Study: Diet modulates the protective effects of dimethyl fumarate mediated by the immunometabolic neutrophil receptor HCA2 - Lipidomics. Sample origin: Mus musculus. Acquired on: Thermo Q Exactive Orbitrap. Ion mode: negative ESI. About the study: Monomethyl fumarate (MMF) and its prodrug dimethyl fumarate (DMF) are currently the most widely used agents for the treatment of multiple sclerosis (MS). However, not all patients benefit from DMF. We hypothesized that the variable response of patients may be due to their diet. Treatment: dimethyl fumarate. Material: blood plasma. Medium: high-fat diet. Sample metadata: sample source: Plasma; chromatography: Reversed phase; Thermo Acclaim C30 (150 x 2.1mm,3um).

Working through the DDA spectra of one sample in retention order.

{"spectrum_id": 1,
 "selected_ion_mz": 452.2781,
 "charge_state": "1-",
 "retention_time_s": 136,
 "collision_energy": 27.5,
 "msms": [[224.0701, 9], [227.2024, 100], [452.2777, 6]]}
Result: Composition C21H43NO7P-; not identified further. Class: Glycerophospholipids.
Peak formulas, by exact mass: 224.0701 C7H15NO5P- | 227.2024 C14H27O2- | 452.2777 precursor

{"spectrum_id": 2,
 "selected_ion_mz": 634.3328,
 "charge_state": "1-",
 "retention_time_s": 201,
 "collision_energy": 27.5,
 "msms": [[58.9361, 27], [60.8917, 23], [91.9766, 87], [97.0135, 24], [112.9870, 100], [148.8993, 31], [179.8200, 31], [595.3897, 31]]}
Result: Composition C28H54NNaO11P-; not identified further. Another ion of the same compound would help confirm this.
Peak formulas, by exact mass: 97.0135 CH5O5- | 112.9870 C2H2NaO4-

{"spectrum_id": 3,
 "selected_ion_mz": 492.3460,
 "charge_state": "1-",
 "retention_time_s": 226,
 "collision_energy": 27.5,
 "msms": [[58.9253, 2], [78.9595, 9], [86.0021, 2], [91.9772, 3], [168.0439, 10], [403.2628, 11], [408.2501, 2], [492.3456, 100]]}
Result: Likely formula C25H52NO6P ([M-H]-, ion C25H51NO6P-).
Peak formulas, by exact mass: 78.9595 O3P- | 168.0439 C4H11NO4P- | 403.2628 C21H40O5P- (C4H11NO lost) | 492.3456 precursor
Ranked candidates for C25H52NO6P [M-H]-: CCCCCCCCC=CCCCCCCCCOCC(O)COP(=O)(O)OCCN(C)C 0.44 | none of these 0.56

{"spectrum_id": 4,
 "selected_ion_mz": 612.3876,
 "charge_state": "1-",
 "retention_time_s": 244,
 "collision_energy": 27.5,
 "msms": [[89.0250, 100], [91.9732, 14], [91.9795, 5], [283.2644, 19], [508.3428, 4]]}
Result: Composition C29H59NO10P-; not identified further. Another ion of the same compound would help confirm this.
Peak formulas, by exact mass: 89.0250 C3H5O3- | 283.2644 C18H35O2- | 508.3428 C25H51NO7P- (C4H8O3 lost)

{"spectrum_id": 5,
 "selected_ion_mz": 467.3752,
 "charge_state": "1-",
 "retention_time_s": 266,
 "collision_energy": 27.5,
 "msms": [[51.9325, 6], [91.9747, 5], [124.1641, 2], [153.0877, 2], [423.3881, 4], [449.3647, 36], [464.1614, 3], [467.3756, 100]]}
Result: Likely formula C28H52O5 ([M-H]-, ion C28H51O5-).
Peak formulas, by exact mass: 423.3881 C27H51O3- (CO2 lost) | 449.3647 C28H49O4- (H2O lost) | 467.3756 precursor
Ranked candidates for C28H52O5 [M-H]-: 11-oxooctacosanedioic acid, O=C(O)CCCCCCCCCCCCCCCCC(=O)CCCCCCCCCC(=O)O 0.08 | none of these 0.92

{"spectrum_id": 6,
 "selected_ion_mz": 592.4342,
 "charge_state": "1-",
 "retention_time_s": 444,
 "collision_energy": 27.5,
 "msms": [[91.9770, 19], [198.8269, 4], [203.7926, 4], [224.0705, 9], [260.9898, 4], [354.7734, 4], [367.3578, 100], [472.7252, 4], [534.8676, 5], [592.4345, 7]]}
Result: Composition C31H63NO7P-; not identified further. Another ion of the same compound would help confirm this.
Peak formulas, by exact mass: 224.0705 C7H15NO5P- | 367.3578 C24H47O2- | 592.4345 precursor

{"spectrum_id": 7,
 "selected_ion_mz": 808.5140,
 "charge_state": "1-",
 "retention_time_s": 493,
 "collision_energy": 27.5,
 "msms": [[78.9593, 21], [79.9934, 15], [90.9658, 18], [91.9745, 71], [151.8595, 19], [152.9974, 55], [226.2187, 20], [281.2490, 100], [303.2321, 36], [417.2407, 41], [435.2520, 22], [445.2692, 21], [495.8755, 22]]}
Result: Composition C44H75NO10P-; not identified further.
Peak formulas, by exact mass: 78.9593 O3P- | 152.9974 C3H6O5P- | 226.2187 C14H28NO- | 281.2490 C18H33O2- | 303.2321 C20H31O2- | 417.2407 C21H38O6P- | 435.2520 C21H40O7P-

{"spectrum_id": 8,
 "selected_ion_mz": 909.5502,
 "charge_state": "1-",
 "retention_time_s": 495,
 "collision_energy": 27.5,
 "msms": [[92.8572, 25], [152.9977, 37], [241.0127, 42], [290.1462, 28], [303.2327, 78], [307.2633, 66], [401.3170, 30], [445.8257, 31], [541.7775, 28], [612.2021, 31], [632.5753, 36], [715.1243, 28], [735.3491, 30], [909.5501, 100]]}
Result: PI 20:2_20:4, C49H83O13P, [M-H]-; phosphatidylinositol by its class-specific fragments. Double-bond positions are not determined.
Peak formulas, by exact mass: 241.0127 C6H10O8P- | 303.2327 C20H31O2- | 307.2633 C20H35O2- | 632.5753 C41H76O4-• | 909.5501 precursor

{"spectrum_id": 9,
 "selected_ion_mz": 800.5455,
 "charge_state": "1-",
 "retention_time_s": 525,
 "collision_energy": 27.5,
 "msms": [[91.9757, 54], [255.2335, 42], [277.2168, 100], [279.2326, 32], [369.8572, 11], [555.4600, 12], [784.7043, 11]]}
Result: Composition C43H79NO10P-; not identified further. Class: Glycerophospholipids.
Peak formulas, by exact mass: 255.2335 C16H31O2- | 277.2168 C18H29O2- | 279.2326 C18H31O2-

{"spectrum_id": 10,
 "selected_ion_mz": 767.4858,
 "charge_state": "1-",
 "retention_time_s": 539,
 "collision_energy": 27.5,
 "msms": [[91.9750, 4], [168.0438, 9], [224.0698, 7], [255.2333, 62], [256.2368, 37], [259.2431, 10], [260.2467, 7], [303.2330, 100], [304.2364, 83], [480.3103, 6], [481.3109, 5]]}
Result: Composition C42H72O10P-; not identified further. Class: Glycerophospholipids.
Peak formulas, by exact mass: 255.2333 C16H31O2- | 259.2431 C19H31- | 303.2330 C20H31O2- | 481.3109 C27H46O5P-

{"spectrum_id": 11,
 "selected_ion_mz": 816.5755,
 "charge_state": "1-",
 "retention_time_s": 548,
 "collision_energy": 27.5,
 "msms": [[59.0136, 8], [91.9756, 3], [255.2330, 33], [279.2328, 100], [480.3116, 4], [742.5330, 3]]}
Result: Likely formula C42H80NO8P ([M+CH3COO]-, ion C44H83NO10P-). Class: Glycerophospholipids.
Peak formulas, by exact mass: 59.0136 C2H3O2- | 255.2330 C16H31O2- | 279.2328 C18H31O2-

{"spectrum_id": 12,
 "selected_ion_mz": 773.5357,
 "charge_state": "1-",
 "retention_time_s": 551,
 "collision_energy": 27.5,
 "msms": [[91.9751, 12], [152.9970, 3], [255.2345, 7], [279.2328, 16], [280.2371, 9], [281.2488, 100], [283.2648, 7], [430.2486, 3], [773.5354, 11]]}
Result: Head-group and chain ions give phosphatidylglycerol (or its isomer BMP): PG 18:1_18:1, C42H79O10P, [M-H]-.
Peak formulas, by exact mass: 255.2345 C16H31O2- | 279.2328 C18H31O2- | 281.2488 C18H33O2- | 283.2648 C18H35O2- | 773.5354 precursor

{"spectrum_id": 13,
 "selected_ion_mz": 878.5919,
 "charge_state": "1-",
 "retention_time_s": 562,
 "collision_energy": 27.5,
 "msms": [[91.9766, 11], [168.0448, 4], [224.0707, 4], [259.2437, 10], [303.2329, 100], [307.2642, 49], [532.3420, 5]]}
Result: Likely formula C48H84NO8P ([M+HCOO]-, ion C49H85NO10P-).
Peak formulas, by exact mass: 259.2437 C19H31- | 303.2329 C20H31O2- | 307.2642 C20H35O2- | 532.3420 C27H51NO7P-

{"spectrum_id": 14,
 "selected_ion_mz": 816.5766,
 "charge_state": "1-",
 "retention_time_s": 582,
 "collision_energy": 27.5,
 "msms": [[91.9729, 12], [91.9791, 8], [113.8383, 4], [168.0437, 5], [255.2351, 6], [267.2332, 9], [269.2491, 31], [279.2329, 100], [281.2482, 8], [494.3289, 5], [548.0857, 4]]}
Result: Ion formula probably C44H83NO10P-.
Peak formulas, by exact mass: 168.0437 C4H11NO4P- | 255.2351 C16H31O2- | 267.2332 C17H31O2- | 269.2491 C17H33O2- | 279.2329 C18H31O2- | 281.2482 C18H33O2- | 494.3289 C24H49NO7P-

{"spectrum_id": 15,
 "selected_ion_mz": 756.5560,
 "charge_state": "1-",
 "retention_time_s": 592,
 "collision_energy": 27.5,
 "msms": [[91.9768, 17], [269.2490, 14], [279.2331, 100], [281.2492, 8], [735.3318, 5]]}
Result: Composition C42H79NO8P-; not identified further. Class: Glycerophospholipids.
Peak formulas, by exact mass: 269.2490 C17H33O2- | 279.2331 C18H31O2- | 281.2492 C18H33O2-

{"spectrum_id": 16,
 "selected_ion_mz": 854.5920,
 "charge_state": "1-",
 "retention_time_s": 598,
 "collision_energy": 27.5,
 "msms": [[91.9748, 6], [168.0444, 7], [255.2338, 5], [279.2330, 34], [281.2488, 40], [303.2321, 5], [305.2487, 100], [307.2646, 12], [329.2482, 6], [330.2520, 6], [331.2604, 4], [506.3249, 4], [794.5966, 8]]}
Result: Likely formula C46H84NO8P ([M+HCOO]-, ion C47H85NO10P-). Class: Glycerophospholipids.
Peak formulas, by exact mass: 168.0444 C4H11NO4P- | 255.2338 C16H31O2- | 279.2330 C18H31O2- | 281.2488 C18H33O2- | 303.2321 C20H31O2- | 305.2487 C20H33O2- | 307.2646 C20H35O2- | 329.2482 C22H33O2- | 506.3249 C25H49NO7P-

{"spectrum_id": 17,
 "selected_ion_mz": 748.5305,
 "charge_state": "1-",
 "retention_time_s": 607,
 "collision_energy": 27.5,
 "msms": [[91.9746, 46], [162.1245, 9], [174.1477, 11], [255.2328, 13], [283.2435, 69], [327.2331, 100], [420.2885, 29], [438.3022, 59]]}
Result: Composition C43H75NO7P-; not identified further. Class: Glycerophospholipids.
Peak formulas, by exact mass: 255.2328 C16H31O2- | 283.2435 C21H31- | 420.2885 C21H43NO5P-

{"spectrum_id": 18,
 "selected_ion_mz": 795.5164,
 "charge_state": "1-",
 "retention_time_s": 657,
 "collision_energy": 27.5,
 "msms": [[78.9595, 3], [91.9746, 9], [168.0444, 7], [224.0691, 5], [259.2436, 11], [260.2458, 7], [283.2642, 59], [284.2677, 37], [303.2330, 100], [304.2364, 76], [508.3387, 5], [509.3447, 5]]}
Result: Likely formula C44H77O10P ([M-H]-, ion C44H76O10P-). Class: Glycerophospholipids.
Peak formulas, by exact mass: 259.2436 C19H31- | 283.2642 C18H35O2- | 303.2330 C20H31O2- | 509.3447 C29H50O5P-

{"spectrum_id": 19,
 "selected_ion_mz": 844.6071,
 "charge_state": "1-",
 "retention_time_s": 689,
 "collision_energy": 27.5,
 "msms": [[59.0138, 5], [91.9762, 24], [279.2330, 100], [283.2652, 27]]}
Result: Composition C46H87NO10P-; not identified further. Class: Glycerophospholipids.
Peak formulas, by exact mass: 59.0138 C2H3O2- | 279.2330 C18H31O2- | 283.2652 C18H35O2-

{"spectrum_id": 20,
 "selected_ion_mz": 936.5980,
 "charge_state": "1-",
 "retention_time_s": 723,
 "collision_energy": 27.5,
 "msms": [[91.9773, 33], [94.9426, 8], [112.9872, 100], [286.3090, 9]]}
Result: Composition C49H88NNaO12P-; not identified further. Another ion of the same compound would help confirm this.
Peak formulas, by exact mass: 112.9872 C4HO4-

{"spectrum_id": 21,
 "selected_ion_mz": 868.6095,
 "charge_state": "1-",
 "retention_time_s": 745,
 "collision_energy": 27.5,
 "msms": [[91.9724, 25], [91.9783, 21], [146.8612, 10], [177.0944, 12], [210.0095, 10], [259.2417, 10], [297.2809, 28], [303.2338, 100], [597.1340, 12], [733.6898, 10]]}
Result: Composition C48H87NO10P-; not identified further. Class: Glycerophospholipids.
Peak formulas, by exact mass: 210.0095 C9H7O4P-• | 297.2809 C19H37O2- | 303.2338 C20H31O2-

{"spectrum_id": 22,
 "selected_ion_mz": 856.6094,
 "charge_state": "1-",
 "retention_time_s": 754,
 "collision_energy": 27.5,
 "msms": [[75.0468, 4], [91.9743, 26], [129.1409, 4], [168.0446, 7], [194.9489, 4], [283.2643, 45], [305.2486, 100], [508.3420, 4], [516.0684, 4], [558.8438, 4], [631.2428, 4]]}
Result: Composition C47H87NO10P-; not identified further. Class: Glycerophospholipids.
Peak formulas, by exact mass: 168.0446 C4H11NO4P- | 283.2643 C18H35O2- | 305.2486 C20H33O2- | 508.3420 C25H51NO7P-

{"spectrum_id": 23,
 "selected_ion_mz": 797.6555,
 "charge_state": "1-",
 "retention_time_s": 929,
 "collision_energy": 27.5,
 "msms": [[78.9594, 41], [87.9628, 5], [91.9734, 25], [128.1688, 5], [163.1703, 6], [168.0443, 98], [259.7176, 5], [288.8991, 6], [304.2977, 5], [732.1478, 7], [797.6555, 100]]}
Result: Composition C46H90N2O6P-; not identified further. Another ion of the same compound would help confirm this.
Peak formulas, by exact mass: 78.9594 O3P- | 168.0443 C4H11NO4P- | 797.6555 precursor

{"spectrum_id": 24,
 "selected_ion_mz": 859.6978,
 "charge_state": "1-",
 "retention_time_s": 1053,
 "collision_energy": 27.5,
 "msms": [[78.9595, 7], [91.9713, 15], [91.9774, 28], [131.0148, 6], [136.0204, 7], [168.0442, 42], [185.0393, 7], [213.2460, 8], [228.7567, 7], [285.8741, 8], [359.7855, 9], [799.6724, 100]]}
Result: Composition C48H96N2O8P-; not identified further.
Peak formulas, by exact mass: 78.9595 O3P- | 168.0442 C4H11NO4P- | 799.6724 C46H92N2O6P- (C2H4O2 lost)
